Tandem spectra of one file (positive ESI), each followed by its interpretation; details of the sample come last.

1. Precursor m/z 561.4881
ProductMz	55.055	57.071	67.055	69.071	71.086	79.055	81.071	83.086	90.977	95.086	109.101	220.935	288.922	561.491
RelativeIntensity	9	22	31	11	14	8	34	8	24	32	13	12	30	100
annotation	C4H7+	C4H9+	C5H7+	C5H9+	C5H11+	C6H7+	C6H9+	C6H11+	-	C7H11+	C8H13+	-	-	C36H65O4+ precursor
Which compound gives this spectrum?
The ion is C36H65O4+. Class: Glycerolipids. Observed at 660 s. CE 40.

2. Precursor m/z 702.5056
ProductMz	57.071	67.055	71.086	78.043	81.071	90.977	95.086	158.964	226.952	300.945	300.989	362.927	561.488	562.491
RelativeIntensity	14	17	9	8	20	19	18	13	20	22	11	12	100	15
annotation	C4H9+	C5H7+	C5H11+	-	C6H9+	-	C7H11+	-	-	-	-	-	C36H65O4+	-
What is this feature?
The ion is C38H73NO8P+. Class: Glycerophospholipids. Observed at 661 s. CE 40.

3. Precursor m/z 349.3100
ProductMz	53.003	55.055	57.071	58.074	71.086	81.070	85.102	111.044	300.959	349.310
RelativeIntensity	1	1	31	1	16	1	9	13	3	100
annotation	-	-	C4H9+	-	C5H11+	-	C6H13+	C6H7O2+	-	C23H41O2+ precursor
Annotation?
The ion is C23H41O2+. Observed at 663 s. CE 40.

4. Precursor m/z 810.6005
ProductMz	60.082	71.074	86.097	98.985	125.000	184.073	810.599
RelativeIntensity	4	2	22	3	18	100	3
annotation	-	-	C5H12N+	-	C2H6O4P+	C5H15NO4P+	C46H85NO8P+ precursor
What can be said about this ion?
phosphatidylcholine; PC 38:4; C46H84NO8P; [M+H]+. Sum composition; the individual chains are not resolved. Observed at 663 s. CE 40.

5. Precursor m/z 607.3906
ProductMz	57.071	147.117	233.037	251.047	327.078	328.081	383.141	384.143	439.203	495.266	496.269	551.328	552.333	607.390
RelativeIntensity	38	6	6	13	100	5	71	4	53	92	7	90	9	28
annotation	C4H9+	C11H15+	C12H10O3P+	C12H12O4P+	C18H16O4P+	-	C22H24O4P+	-	C26H32O4P+	C30H40O4P+	-	C34H48O4P+ (C4H8 lost)	-	C38H56O4P+ precursor
What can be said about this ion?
Ion C38H56O4P+, likely [M+H]+ of C38H55O4P; structure open. Class: Organic phosphoric acids and derivatives. Observed at 664 s. CE 40.
Structure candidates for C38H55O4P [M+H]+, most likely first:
0.15 CC(C)(C)c1ccc(OP(=O)(Oc2ccc(C(C)(C)C)cc2C(C)(C)C)Oc2ccc(C(C)(C)C)cc2C(C)(C)C)cc1 (in silico)
0.14 (2-tert-butylphenyl) bis(2,4-ditert-butylphenyl) phosphate, CC(C)(C)c1ccc(OP(=O)(Oc2ccccc2C(C)(C)C)Oc2ccc(C(C)(C)C)cc2C(C)(C)C)c(C(C)(C)C)c1
0.71 not listed

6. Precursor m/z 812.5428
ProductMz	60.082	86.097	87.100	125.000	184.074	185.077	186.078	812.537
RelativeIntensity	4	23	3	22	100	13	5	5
annotation	C3H10N+	C5H12N+	-	C2H6O4P+	C5H15NO4P+	-	-	C44H79NO10P+ precursor
Which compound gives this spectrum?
The ion is C44H79NO10P+. Class: Glycerophospholipids. Observed at 666 s. CE 40.

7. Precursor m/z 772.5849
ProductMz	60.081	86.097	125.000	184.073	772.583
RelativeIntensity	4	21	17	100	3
annotation	-	C5H12N+	C2H6O4P+	C5H15NO4P+	C43H83NO8P+ precursor
What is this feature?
The ion is C43H83NO8P+. Class: Glycerophospholipids. Observed at 667 s. CE 40.

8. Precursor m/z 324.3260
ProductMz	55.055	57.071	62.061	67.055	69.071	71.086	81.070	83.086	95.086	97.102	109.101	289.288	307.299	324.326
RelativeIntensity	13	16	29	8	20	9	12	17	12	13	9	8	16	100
annotation	C4H7+	C4H9+	-	C5H7+	C5H9+	C5H11+	C6H9+	C6H11+	C7H11+	C7H13+	C8H13+	-	C21H39O+ (NH3 lost)	C21H42NO+ precursor
What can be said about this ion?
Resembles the [M+H]+ spectrum of FA 18:1 amide (m/z 282.2791); the precursor differs by +C3H6. So [M+H]+ of C21H41NO. Suggests C3H6 more (longer chain). The link is tentative. Observed at 667 s. CE 40.

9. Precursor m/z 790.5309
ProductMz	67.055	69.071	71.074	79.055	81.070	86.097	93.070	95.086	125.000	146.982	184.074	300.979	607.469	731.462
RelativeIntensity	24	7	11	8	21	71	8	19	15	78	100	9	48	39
annotation	C5H7+	C5H9+	-	C6H7+	C6H9+	C5H12N+	C7H9+	C7H11+	-	C2H5NaO4P+	-	-	-	C40H69NaO8P+ (C3H9N lost)
What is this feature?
The ion is C43H78NNaO8P+. Class: Glycerophospholipids. Observed at 668 s. CE 40.

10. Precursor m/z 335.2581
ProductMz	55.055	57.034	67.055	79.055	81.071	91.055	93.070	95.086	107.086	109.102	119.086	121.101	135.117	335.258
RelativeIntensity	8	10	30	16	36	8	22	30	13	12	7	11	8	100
annotation	C4H7+	C3H5O+	C5H7+	C6H7+	C6H9+	C7H7+	C7H9+	C7H11+	C8H11+	C8H13+	C9H11+	C9H13+	C10H15+	C21H35O3+ precursor
Which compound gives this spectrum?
The ion is C21H35O3+. Possibly formed in the source. Observed at 668 s. CE 40.

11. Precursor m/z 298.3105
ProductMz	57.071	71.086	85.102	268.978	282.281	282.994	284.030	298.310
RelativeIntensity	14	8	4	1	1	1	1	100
annotation	C4H9+	C5H11+	C6H13+	-	-	-	-	C19H40NO+ precursor
Best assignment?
The ion is C19H40NO+. Observed at 671 s. CE 40.

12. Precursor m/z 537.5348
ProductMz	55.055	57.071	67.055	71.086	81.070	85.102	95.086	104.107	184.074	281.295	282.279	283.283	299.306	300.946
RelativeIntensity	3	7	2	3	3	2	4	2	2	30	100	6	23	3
annotation	-	C4H9+	-	-	-	-	-	-	-	C18H37N2+	C18H36NO+	-	C18H39N2O+	-
Annotation?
Ion C34H69N2O2+, likely [M+H]+ of C34H68N2O2; structure open. Class: Fatty Acyls. Observed at 673 s. CE 40.
Structure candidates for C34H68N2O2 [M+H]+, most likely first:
0.60 N-[2-(hexadecanoylamino)ethyl]hexadecanamide, CCCCCCCCCCCCCCCC(=O)NCCNC(=O)CCCCCCCCCCCCCCC
0.04 2-hexyl-N-[2-(2-hexyldecanoylamino)ethyl]decanamide, CCCCCCCCC(CCCCCC)C(=O)NCCNC(=O)C(CCCCCC)CCCCCCCC
0.36 not listed

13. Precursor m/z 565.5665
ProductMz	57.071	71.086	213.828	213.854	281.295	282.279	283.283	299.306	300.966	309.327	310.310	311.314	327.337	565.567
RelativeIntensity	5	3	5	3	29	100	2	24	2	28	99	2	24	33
annotation	C4H9+	-	-	-	C18H37N2+	C18H36NO+	-	C18H39N2O+	-	C20H41N2+	C20H40NO+	-	C20H43N2O+	C36H73N2O2+ precursor
Annotation?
Ion C36H73N2O2+, likely [M+H]+ of C36H72N2O2; structure open. Class: Fatty Acyls. Observed at 677 s. CE 40.
Structure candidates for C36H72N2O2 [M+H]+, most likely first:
0.55 N-[2-(hexadecanoylamino)ethyl]octadecanamide, CCCCCCCCCCCCCCCCCC(=O)NCCNC(=O)CCCCCCCCCCCCCCC
0.45 not listed

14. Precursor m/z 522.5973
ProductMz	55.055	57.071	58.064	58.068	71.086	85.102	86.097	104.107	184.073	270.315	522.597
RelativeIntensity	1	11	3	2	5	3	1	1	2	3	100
annotation	C4H7+	C4H9+	-	-	C5H11+	C6H13+	C5H12N+	-	-	C18H40N+	C36H76N+ precursor
Which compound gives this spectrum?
The ion is C36H76N+. Class: Organonitrogen compounds. Observed at 677 s. CE 40.

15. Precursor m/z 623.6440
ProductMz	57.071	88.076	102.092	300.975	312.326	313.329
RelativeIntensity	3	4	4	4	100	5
annotation	-	C4H10NO+	-	-	C20H42NO+	-
Best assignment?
Tentative composition C40H83N2O2+. Observed at 682 s. CE 40.

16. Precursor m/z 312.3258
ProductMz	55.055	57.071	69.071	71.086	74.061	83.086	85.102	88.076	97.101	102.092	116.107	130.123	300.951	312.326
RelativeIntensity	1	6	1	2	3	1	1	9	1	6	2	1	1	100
annotation	C4H7+	C4H9+	C5H9+	C5H11+	C3H8NO+	C6H11+	C6H13+	C4H10NO+	C7H13+	C5H12NO+	C6H14NO+	C7H16NO+	-	C20H42NO+ precursor
What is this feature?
The ion is C20H42NO+. Class: Fatty Acyls. Observed at 685 s. CE 40.

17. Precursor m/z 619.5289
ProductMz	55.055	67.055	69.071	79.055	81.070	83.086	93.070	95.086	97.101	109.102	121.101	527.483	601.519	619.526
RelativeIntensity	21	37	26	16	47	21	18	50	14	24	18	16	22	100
annotation	C4H7+	C5H7+	C5H9+	C6H7+	C6H9+	C6H11+	C7H9+	C7H11+	C7H13+	C8H13+	C9H13+	-	-	C39H71O5+ precursor
Annotation?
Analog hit: DG 36:2 | [M+H]+ | delta -2.0157 | -H2. So [M+H]+ of C39H70O5. Reads as two fewer hydrogens (one more ring or double bond). The link is tentative. Observed at 685 s. CE 40.

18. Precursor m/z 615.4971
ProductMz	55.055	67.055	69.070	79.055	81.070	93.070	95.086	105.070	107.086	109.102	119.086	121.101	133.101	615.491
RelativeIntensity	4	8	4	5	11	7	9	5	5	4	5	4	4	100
annotation	C4H7+	C5H7+	C5H9+	C6H7+	C6H9+	C7H9+	C7H11+	C8H9+	C8H11+	C8H13+	C9H11+	C9H13+	C10H13+	-
What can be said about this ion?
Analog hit: DG 36:6 | [M+H]+ | delta +2.0157 | +H2. So [M+H]+ of C39H66O5. Probably two more hydrogens (a reduced form); the site is not known. The scaffold is a hypothesis. Observed at 689 s. CE 40.

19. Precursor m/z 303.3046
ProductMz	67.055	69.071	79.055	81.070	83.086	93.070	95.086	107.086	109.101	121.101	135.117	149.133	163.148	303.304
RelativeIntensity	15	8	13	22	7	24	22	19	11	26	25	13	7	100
annotation	C5H7+	C5H9+	C6H7+	C6H9+	C6H11+	C7H9+	C7H11+	C8H11+	C8H13+	C9H13+	C10H15+	C11H17+	C12H19+	C22H39+ precursor
Best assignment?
The ion is C22H39+. Possibly formed in the source. Observed at 692 s. CE 40.

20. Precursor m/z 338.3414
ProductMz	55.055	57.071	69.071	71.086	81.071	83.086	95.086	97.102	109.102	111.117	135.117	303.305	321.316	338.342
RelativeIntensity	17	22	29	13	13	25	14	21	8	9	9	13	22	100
annotation	C4H7+	C4H9+	C5H9+	C5H11+	C6H9+	C6H11+	C7H11+	C7H13+	C8H13+	C8H15+	C10H15+	C22H39+ (H2O + NH3 lost)	C22H41O+ (NH3 lost)	C22H44NO+ precursor
What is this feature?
The ion is C22H44NO+. Class: Fatty Acyls. Observed at 692 s. CE 40.

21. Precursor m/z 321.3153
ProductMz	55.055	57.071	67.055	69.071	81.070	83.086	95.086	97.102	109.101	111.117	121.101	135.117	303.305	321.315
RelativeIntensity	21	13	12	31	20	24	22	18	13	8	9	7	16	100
annotation	C4H7+	C4H9+	C5H7+	C5H9+	C6H9+	C6H11+	C7H11+	C7H13+	C8H13+	C8H15+	C9H13+	C10H15+	C22H39+ (H2O lost)	C22H41O+ precursor
Identity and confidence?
The ion is C22H41O+. Class: Fatty Acyls. Observed at 693 s. CE 40.

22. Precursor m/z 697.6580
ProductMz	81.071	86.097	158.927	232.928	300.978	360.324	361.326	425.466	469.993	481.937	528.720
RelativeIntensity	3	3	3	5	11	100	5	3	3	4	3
annotation	-	-	-	-	-	C22H43NNaO+	-	-	-	-	-
Identity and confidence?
The ion is C44H86N2NaO2+. Another ion of the same compound would help confirm this. Observed at 693 s. CE 40.

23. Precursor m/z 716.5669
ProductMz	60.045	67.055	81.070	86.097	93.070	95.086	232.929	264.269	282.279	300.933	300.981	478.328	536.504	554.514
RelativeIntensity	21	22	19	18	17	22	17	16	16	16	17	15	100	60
annotation	C2H6NO+	C5H7+	C6H9+	C5H12N+	C7H9+	C7H11+	-	C18H34N+	C18H36NO+	-	-	-	C34H66NO3+	C34H68NO4+
Best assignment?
[M+H-H2O]+ of HexCer 34:0;O4, C40H79NO10. Observed at 696 s. CE 40.

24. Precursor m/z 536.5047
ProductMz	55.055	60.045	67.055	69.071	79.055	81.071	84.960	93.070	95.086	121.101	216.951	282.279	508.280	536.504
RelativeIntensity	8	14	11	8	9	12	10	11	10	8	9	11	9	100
annotation	C4H7+	C2H6NO+	C5H7+	C5H9+	C6H7+	C6H9+	-	C7H9+	C7H11+	C9H13+	-	C18H36NO+	-	C34H66NO3+ precursor
What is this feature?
Level 3: Cer 34:2;O2 | C34H65NO3 | [M+H]+. Possibly an in-source product of scan 23. Observed at 697 s. CE 40.

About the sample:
Organism: Triticum aestivum
Mass spectrometer: Thermo Q Exactive HF-X Orbitrap
Strain: Zhengmai 7698
Method: positive polarity, C18
Material: grain
Extract: 80% methanol
Run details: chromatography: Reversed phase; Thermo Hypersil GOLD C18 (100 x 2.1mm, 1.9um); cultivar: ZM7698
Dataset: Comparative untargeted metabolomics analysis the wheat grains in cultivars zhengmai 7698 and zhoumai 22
